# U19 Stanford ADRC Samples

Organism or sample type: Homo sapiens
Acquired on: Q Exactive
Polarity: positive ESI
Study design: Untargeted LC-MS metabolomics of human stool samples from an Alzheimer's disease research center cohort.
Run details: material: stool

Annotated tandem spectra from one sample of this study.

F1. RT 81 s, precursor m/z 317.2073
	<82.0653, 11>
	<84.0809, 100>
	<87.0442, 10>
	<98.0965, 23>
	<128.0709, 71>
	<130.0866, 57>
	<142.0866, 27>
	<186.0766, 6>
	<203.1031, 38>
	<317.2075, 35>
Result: C15H29N2O5+; most likely C15H28N2O5 as [M+H]+. No structure assigned. Class: Carboxylic acids and derivatives.
Peaks:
317.2075 C15H29N2O5+ precursor
203.1031 C8H15N2O4+
186.0766 C8H12NO4+
142.0866 C7H12NO2+
130.0866 C6H12NO2+
128.0709 C6H10NO2+
98.0965 C6H12N+
87.0442 C4H7O2+
84.0809 C5H10N+
82.0653 C5H8N+

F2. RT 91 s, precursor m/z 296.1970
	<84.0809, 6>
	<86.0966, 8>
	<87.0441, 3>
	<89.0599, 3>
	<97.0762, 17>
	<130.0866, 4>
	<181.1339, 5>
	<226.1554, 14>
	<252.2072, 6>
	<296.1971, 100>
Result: C15H26N3O3+; most likely C15H25N3O3 as [M+H]+. No structure assigned.
Peaks:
296.1971 C15H26N3O3+ precursor
252.2072 C14H26N3O+
226.1554 C11H20N3O2+
181.1339 C10H17N2O+
130.0866 C6H12NO2+
97.0762 C5H9N2+
87.0441 C4H7O2+
86.0966 C5H12N+
84.0809 C5H10N+

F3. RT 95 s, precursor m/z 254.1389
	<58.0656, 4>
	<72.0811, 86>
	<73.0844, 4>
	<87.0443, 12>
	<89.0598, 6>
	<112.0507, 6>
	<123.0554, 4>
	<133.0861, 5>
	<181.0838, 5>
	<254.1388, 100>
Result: The ion is C13H20NO4+.
Possible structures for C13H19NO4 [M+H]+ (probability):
4-[2-(dimethylamino)ethoxy]-3,5-dimethoxybenzaldehyde, COc1cc(C=O)cc(OC)c1OCCN(C)C: 0.10
other: 0.90
Peaks:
254.1388 C13H20NO4+ precursor
133.0861 C6H13O3+
89.0598 C4H9O2+
87.0443 C4H7O2+
72.0811 C4H10N+
58.0656 C3H8N+

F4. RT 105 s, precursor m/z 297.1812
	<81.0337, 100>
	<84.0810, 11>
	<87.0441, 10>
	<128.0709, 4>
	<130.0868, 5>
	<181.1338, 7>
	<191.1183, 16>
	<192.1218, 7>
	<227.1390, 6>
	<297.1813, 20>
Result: The ion is C15H25N2O4+.
Possible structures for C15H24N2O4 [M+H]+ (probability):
CCCC(=O)NC(CCCCNCc1ccco1)C(=O)O (in silico): 0.14
other: 0.86
Peaks:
297.1813 C15H25N2O4+ precursor
227.1390 C11H19N2O3+
191.1183 C11H15N2O+
181.1338 C10H17N2O+
130.0868 C6H12NO2+
128.0709 C6H10NO2+
87.0441 C4H7O2+
84.0810 C5H10N+
81.0337 C5H5O+

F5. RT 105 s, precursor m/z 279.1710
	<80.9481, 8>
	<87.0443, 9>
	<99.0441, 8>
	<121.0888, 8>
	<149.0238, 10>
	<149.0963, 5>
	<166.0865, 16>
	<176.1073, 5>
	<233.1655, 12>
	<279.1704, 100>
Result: C15H23N2O3+; most likely C15H22N2O3 as [M+H]+. No structure assigned.
Peaks:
279.1704 C15H23N2O3+ precursor
233.1655 C14H21N2O+
176.1073 C11H14NO+
166.0865 C9H12NO2+
149.0963 C10H13O+
149.0238 C8H5O3+
121.0888 C8H11N+•
99.0441 C5H7O2+
87.0443 C4H7O2+
